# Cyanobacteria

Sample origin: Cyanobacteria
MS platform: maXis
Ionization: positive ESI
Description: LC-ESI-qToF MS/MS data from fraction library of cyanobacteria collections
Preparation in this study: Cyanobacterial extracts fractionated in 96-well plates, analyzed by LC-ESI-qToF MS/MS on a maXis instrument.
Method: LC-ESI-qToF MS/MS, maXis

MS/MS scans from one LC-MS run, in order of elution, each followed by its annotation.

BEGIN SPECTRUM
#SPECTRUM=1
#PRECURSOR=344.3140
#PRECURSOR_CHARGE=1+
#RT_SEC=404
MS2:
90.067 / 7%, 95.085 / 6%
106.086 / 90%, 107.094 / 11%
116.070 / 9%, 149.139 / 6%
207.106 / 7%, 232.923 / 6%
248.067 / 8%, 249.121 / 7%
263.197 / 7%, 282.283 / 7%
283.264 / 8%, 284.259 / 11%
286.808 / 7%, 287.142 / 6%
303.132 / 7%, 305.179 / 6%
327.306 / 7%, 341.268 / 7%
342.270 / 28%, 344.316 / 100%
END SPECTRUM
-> Composition C20H42NO3+; not identified further. (p = 0.92)

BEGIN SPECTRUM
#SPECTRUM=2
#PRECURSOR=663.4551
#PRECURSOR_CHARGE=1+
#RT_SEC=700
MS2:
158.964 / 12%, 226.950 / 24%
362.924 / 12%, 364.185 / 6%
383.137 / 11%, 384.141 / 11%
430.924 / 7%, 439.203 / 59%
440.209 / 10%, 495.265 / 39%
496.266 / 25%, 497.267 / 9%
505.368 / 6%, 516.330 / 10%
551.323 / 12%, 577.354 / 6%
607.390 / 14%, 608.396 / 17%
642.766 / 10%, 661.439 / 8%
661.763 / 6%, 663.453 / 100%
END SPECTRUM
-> Composition C42H64O4P+; not identified further. (p = 0.97).
Possible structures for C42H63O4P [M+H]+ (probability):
- Tris(2,4-di-tert-butylphenyl)phosphate, CC(C)(C)c1ccc(OP(=O)(Oc2ccc(C(C)(C)C)cc2C(C)(C)C)Oc2ccc(C(C)(C)C)cc2C(C)(C)C)c(C(C)(C)C)c1 (18%)
- tris(2,6-ditert-butylphenyl) phosphate, CC(C)(C)c1cccc(C(C)(C)C)c1OP(=O)(Oc1c(C(C)(C)C)cccc1C(C)(C)C)Oc1c(C(C)(C)C)cccc1C(C)(C)C (3%)
- other (79%)
